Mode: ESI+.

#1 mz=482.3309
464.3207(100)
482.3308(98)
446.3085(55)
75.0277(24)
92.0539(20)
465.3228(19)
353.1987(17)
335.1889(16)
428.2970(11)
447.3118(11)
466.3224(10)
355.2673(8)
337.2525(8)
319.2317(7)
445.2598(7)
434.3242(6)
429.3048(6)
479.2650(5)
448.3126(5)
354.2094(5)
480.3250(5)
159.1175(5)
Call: Likely formula C27H47NO4S ([M+H]+, ion C27H48NO4S+). Class: Steroids and steroid derivatives. Elutes at 335 s.
Candidates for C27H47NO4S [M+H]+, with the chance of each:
CSCCNC(=O)CCC(C)C1CCC2C3C(O)C(O)C4CC(O)CCC4(C)C3CCC12C: 26%
CSCCNC(=O)CCC(C)C1CCC2C3C(O)CC4CC(O)CCC4(C)C3CC(O)C12C: 11%
CSCCNC1CCC2(C)C(C1)CC(O)C1C2CC(O)C2(C)C(C(C)CCC(=O)O)CCC12: 7%
not listed: 56%
Peak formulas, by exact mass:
464.3207 C27H46NO3S+ loss of H2O
446.3085 C27H44NO2S+ loss of 2 H2O
429.3048 C24H45O4S+ loss of C3H3N
355.2673 C21H39O2S+ loss of C6H9NO2
354.2094 C19H32NO3S+ loss of C8H16O
337.2525 C24H33O+ loss of C3H15NO3S
319.2317 C17H35O3S+ loss of C10H13NO
159.1175 C12H15+
92.0539 C3H10NS+

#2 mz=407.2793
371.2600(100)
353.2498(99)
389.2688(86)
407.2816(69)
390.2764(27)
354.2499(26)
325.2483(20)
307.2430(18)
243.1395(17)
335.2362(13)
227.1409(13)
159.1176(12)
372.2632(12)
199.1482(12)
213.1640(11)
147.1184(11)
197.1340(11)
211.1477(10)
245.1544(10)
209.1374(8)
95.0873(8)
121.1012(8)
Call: Composition C24H39O5+; not identified further. Class: Steroids and steroid derivatives. Elutes at 317 s.
Peak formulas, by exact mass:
407.2816 C24H39O5+ (precursor)
390.2764 C24H38O4+•
389.2688 C24H37O4+ loss of H2O
371.2600 C24H35O3+ loss of 2 H2O
353.2498 C24H33O2+ loss of 3 H2O
307.2430 C23H31+ loss of CH8O5
245.1544 C16H21O2+ loss of C8H18O3
213.1640 C16H21+ loss of C8H18O5
211.1477 C16H19+ loss of C8H20O5
199.1482 C15H19+
197.1340 C15H17+
159.1176 C12H15+
121.1012 C9H13+

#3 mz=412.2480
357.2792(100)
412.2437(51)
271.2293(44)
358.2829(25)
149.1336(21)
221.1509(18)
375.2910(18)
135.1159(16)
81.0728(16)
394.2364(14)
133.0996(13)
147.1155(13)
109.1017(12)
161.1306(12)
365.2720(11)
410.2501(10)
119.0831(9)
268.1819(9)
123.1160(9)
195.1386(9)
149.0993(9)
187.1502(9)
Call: [M+H]+ of LPE 13:0, C18H38NO7P (rule-based lipid annotation). Elutes at 375 s.
Peak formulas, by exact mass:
412.2437 C18H39NO7P+ (precursor)
394.2364 C18H37NO6P+ loss of H2O
195.1386 C12H19O2+
149.1336 C11H17+
109.1017 C8H13+

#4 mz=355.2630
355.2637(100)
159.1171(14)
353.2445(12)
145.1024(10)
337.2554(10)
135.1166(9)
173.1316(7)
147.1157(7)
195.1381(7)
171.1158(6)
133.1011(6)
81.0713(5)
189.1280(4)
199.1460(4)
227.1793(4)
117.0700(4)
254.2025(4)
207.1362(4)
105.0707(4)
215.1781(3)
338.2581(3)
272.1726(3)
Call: Composition C24H35O2+; not identified further. May be an in-source fragment. Elutes at 321 s.
Peak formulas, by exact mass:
355.2637 C24H35O2+ (precursor)
337.2554 C24H33O+ loss of H2O
254.2025 C19H26+•
227.1793 C17H23+ loss of C7H12O2
195.1381 C12H19O2+ loss of C12H16
189.1280 C13H17O+ loss of C11H18O
159.1171 C12H15+ loss of C12H20O2
145.1024 C11H13+
135.1166 C10H15+
133.1011 C10H13+
117.0700 C9H9+
105.0707 C8H9+

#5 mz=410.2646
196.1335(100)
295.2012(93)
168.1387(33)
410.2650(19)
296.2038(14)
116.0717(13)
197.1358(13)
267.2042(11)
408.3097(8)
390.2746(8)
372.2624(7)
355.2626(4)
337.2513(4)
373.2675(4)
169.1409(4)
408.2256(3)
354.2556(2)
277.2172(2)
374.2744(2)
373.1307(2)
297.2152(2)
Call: Likely formula C21H35N3O5 ([M+H]+, ion C21H36N3O5+). Class: Carboxylic acids and derivatives. Elutes at 263 s.
Peak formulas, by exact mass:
410.2650 C21H36N3O5+ (precursor)
337.2513 C19H33N2O3+ loss of C2H3NO2
295.2012 C16H27N2O3+ loss of C5H9NO2
196.1335 C11H18NO2+
168.1387 C10H18NO+
116.0717 C5H10NO2+

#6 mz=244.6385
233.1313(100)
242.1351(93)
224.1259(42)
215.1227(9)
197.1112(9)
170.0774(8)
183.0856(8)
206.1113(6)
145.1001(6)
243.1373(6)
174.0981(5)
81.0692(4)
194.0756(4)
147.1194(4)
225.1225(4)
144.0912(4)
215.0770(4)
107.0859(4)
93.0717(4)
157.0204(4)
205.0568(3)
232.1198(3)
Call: Not annotated. Elutes at 345 s.

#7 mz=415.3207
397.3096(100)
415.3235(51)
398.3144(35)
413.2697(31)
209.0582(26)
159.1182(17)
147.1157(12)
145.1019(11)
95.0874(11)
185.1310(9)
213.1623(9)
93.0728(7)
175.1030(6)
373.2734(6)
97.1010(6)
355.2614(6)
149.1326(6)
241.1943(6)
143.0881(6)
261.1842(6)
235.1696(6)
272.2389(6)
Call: Composition C27H43O3+; not identified further. Class: Steroids and steroid derivatives. Elutes at 359 s.
Peak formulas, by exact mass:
415.3235 C27H43O3+ (precursor)
397.3096 C27H41O2+ loss of H2O
373.2734 C24H37O3+ loss of C3H6
235.1696 C15H23O2+ loss of C12H20O
159.1182 C12H15+
149.1326 C11H17+
145.1019 C11H13+
97.1010 C7H13+

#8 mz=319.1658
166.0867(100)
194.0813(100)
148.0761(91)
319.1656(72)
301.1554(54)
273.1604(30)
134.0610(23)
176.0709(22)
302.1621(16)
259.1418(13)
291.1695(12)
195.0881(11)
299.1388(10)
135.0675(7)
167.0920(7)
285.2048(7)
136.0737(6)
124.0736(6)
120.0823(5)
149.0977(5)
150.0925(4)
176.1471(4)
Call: Likely formula C17H22N2O4 ([M+H]+, ion C17H23N2O4+). Elutes at 219 s.
Peak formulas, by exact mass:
319.1656 C17H23N2O4+ (precursor)
302.1621 C17H22N2O3+•
301.1554 C17H21N2O3+ loss of H2O
273.1604 C16H21N2O2+ loss of CH2O2
194.0813 C10H12NO3+ loss of C7H11NO
176.0709 C10H10NO2+ loss of C7H13NO2
166.0867 C9H12NO2+ loss of C8H11NO2
150.0925 C9H12NO+ loss of C8H11NO3
148.0761 C9H10NO+ loss of C8H13NO3
134.0610 C8H8NO+ loss of C9H15NO3

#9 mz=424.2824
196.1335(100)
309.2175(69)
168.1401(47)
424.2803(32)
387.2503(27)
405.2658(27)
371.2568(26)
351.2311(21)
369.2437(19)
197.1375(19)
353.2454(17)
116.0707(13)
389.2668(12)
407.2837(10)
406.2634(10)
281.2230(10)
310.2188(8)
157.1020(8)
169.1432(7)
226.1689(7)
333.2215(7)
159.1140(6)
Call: Likely formula C22H37N3O5 ([M+H]+, ion C22H38N3O5+). Elutes at 291 s.
Peak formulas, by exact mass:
424.2803 C22H38N3O5+ (precursor)
389.2668 C22H35N3O3+•
371.2568 C19H35N2O5+ loss of C3H3N
369.2437 C22H31N3O2+•
353.2454 C19H33N2O4+ loss of C3H5NO
351.2311 C22H29N3O+•
309.2175 C17H29N2O3+ loss of C5H9NO2
281.2230 C16H29N2O2+ loss of C6H9NO3
196.1335 C11H18NO2+
159.1140 C7H15N2O2+
157.1020 C12H13+
116.0707 C5H10NO2+

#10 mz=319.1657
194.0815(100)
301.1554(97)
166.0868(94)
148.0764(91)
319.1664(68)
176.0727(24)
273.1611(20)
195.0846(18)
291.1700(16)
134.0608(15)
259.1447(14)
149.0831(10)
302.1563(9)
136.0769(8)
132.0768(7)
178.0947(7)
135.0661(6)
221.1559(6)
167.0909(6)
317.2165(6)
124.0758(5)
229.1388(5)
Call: Likely formula C17H22N2O4 ([M+H]+, ion C17H23N2O4+). Elutes at 227 s.
Peak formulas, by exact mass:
319.1664 C17H23N2O4+ (precursor)
301.1554 C17H21N2O3+ loss of H2O
291.1700 C16H23N2O3+ loss of CO
273.1611 C16H21N2O2+ loss of CH2O2
259.1447 C15H19N2O2+ loss of C2H4O2
194.0815 C10H12NO3+ loss of C7H11NO
166.0868 C9H12NO2+ loss of C8H11NO2
149.0831 C9H11NO+•
148.0764 C9H10NO+ loss of C8H13NO3
136.0769 C8H10NO+ loss of C9H13NO3
134.0608 C8H8NO+ loss of C9H15NO3
124.0758 C7H10NO+ loss of C10H13NO3

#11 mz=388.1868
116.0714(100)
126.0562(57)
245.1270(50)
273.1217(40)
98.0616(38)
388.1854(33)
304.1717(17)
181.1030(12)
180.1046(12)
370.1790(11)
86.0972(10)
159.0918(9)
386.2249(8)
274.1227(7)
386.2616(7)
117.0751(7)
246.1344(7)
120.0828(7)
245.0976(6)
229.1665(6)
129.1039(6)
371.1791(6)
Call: Likely formula C20H25N3O5 ([M+H]+, ion C20H26N3O5+). Class: Carboxylic acids and derivatives. Elutes at 198 s.
Candidates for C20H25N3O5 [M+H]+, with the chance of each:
O=CN1CCCC1C(=O)NC(Cc1ccccc1)C(=O)N1CCCC1C(=O)O (in silico): 20%
not listed: 80%
Peak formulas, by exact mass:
388.1854 C20H26N3O5+ (precursor)
370.1790 C20H24N3O4+ loss of H2O
246.1344 C11H20NO5+ loss of C9H6N2
245.0976 C18H13O+ loss of C2H13N3O4
159.0918 C10H11N2+
126.0562 C6H8NO2+
116.0714 C5H10NO2+
86.0972 C5H12N+

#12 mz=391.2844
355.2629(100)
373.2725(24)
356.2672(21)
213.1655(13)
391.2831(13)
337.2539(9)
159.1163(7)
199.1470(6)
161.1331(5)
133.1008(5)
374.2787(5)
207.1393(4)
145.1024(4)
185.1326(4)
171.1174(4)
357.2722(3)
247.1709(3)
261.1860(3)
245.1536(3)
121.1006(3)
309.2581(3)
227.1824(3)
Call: Composition C24H39O4+; not identified further. Class: Steroids and steroid derivatives. Elutes at 344 s.
Peak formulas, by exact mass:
391.2831 C24H39O4+ (precursor)
355.2629 C24H35O2+ loss of 2 H2O
337.2539 C24H33O+ loss of 3 H2O
213.1655 C16H21+ loss of C8H18O4
207.1393 C13H19O2+ loss of C11H20O2
161.1331 C12H17+
145.1024 C11H13+
133.1008 C10H13+

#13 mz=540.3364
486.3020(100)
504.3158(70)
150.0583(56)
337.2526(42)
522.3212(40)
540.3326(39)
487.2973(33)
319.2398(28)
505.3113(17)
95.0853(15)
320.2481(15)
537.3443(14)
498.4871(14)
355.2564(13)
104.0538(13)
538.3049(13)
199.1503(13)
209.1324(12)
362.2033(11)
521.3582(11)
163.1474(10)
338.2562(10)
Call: Composition C29H50NO6S+; not identified further. Class: Steroids and steroid derivatives. Elutes at 346 s.
Peak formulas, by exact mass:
540.3326 C29H50NO6S+ (precursor)
504.3158 C29H46NO4S+ loss of 2 H2O
487.2973 C25H45NO6S+•
486.3020 C26H46O6S+•
209.1324 C16H17+
150.0583 C5H12NO2S+
104.0538 C4H10NS+
95.0853 C7H11+

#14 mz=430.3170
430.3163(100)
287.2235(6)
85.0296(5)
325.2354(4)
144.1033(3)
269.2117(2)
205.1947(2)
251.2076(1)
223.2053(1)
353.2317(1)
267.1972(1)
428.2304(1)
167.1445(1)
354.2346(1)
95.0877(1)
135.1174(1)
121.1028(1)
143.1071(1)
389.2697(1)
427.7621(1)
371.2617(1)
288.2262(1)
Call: Level 3: CAR 16:1;O2 | C23H43NO6 | [M+H]+. The places of the oxygens and of any double bond are not determined. Elutes at 337 s.
Peak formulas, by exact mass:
430.3163 C23H44NO6+ (precursor)
353.2317 C20H33O5+ loss of C3H11NO
287.2235 C16H31O4+ loss of C7H13NO2
269.2117 C16H29O3+ loss of C7H15NO3
267.1972 C16H27O3+ loss of C7H17NO3
223.2053 C15H27O+
205.1947 C15H25+
167.1445 C11H19O+
144.1033 C7H14NO2+
143.1071 C8H15O2+
135.1174 C10H15+
85.0296 C4H5O2+

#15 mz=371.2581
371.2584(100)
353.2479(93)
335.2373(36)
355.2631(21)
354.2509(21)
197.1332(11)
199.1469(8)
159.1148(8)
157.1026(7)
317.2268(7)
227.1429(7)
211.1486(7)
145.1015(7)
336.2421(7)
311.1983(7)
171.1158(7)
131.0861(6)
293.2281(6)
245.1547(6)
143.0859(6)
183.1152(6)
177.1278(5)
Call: Composition C24H35O3+; not identified further. Class: Steroids and steroid derivatives. Elutes at 313 s.
Peak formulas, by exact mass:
371.2584 C24H35O3+ (precursor)
353.2479 C24H33O2+ loss of H2O
335.2373 C24H31O+ loss of 2 H2O
317.2268 C24H29+ loss of 3 H2O
293.2281 C22H29+ loss of C2H6O3
245.1547 C16H21O2+ loss of C8H14O
227.1429 C16H19O+ loss of C8H16O2
211.1486 C16H19+ loss of C8H16O3
197.1332 C15H17+ loss of C9H18O3
177.1278 C12H17O+ loss of C12H18O2
157.1026 C12H13+
145.1015 C11H13+
143.0859 C11H11+
131.0861 C10H11+

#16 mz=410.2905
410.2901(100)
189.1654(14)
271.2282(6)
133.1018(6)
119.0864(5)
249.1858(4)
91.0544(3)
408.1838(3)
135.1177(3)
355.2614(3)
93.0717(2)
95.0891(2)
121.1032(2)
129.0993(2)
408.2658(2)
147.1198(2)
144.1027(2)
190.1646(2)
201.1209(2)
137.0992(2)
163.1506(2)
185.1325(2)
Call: Composition C23H40NO5+; not identified further. Elutes at 368 s.
Peak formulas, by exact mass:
410.2901 C23H40NO5+ (precursor)
271.2282 C16H31O3+ loss of C7H9NO2
249.1858 C16H25O2+ loss of C7H15NO3
189.1654 C14H21+
185.1325 C14H17+
144.1027 C7H14NO2+
135.1177 C10H15+
133.1018 C10H13+
119.0864 C9H11+
91.0544 C7H7+

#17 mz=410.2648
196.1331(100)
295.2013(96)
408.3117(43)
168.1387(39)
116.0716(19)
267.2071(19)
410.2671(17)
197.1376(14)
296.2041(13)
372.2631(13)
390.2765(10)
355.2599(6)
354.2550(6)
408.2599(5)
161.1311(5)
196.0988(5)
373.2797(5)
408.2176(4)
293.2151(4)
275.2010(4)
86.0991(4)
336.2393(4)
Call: Likely formula C21H35N3O5 ([M+H]+, ion C21H36N3O5+). Class: Carboxylic acids and derivatives. Elutes at 262 s.
Peak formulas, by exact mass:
410.2671 C21H36N3O5+ (precursor)
355.2599 C19H35N2O4+ loss of C2HNO
295.2013 C16H27N2O3+ loss of C5H9NO2
267.2071 C15H27N2O2+ loss of C6H9NO3
196.1331 C11H18NO2+
168.1387 C10H18NO+
116.0716 C5H10NO2+

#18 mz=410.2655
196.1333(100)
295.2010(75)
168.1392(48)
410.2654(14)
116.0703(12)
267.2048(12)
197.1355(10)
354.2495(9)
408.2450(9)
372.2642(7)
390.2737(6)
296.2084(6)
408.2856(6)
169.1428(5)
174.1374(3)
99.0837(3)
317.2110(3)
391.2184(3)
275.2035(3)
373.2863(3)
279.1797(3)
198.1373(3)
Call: Likely formula C21H35N3O5 ([M+H]+, ion C21H36N3O5+). Class: Carboxylic acids and derivatives. Elutes at 264 s.
Peak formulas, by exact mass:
410.2654 C21H36N3O5+ (precursor)
295.2010 C16H27N2O3+ loss of C5H9NO2
196.1333 C11H18NO2+
168.1392 C10H18NO+
116.0703 C5H10NO2+

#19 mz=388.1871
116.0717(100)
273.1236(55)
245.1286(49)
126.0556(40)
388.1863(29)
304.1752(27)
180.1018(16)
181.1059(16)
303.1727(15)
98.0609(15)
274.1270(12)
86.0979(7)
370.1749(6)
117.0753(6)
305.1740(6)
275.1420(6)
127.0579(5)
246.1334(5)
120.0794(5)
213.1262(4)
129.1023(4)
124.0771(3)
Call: Likely formula C20H25N3O5 ([M+H]+, ion C20H26N3O5+). Class: Carboxylic acids and derivatives. Elutes at 196 s.
Candidates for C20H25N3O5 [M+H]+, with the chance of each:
O=CN1CCCC1C(=O)NC(Cc1ccccc1)C(=O)N1CCCC1C(=O)O (in silico): 20%
not listed: 80%
Peak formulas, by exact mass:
388.1863 C20H26N3O5+ (precursor)
303.1727 C17H23N2O3+ loss of C3H3NO2
273.1236 C15H17N2O3+ loss of C5H9NO2
245.1286 C14H17N2O2+ loss of C6H9NO3
180.1018 C10H14NO2+
126.0556 C6H8NO2+
116.0717 C5H10NO2+
98.0609 C5H8NO+

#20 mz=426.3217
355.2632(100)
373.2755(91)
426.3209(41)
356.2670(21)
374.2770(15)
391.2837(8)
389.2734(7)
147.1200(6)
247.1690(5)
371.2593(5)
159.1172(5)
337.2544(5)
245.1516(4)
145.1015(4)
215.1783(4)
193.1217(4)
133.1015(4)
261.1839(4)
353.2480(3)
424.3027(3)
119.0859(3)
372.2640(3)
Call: [M+NH4]+ of C24H40O5: cholic acid, CC(CCC(=O)O)C1CCC2C3C(O)CC4CC(O)CCC4(C)C3CC(O)C12C, or an isomer much like it. Class: Steroids and steroid derivatives. Elutes at 322 s.
Candidates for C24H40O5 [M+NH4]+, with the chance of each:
cholic acid, CC(CCC(=O)O)C1CCC2C3C(O)CC4CC(O)CCC4(C)C3CC(O)C12C: 36%
Muricholic acid, CC(CCC(=O)O)C1CCC2C3C(O)C(O)C4CC(O)CCC4(C)C3CCC12C: 16%
1,3,12-Trihydroxycholan-24-oic acid, CC(CCC(=O)O)C1CCC2C3CCC4CC(O)CC(O)C4(C)C3CC(O)C12C: 5%
avicholic acid, CC(CCC(=O)O)C1C(O)CC2C3C(O)CC4CC(O)CCC4(C)C3CCC21C: 4%
6a,12a-Dihydroxylithocholic acid, CC(CCC(=O)O)C1CCC2C3CC(O)C4CC(O)CCC4(C)C3CC(O)C12C: 4%
not listed: 35%
Peak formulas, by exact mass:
426.3209 C24H44NO5+ (precursor)
391.2837 C24H39O4+ loss of H2O + NH3
373.2755 C24H37O3+ loss of 2 H2O + NH3
355.2632 C24H35O2+ loss of H9NO3
337.2544 C24H33O+ loss of H11NO4
159.1172 C12H15+
145.1015 C11H13+

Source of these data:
Species: Mus musculus
Instrument: maXis
Study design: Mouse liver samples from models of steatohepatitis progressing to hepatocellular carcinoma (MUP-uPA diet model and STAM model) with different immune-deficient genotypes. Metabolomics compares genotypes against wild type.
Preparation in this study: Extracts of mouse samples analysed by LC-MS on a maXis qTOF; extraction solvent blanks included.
Run details: genotype: wild type; model: MUP-uPA
Study: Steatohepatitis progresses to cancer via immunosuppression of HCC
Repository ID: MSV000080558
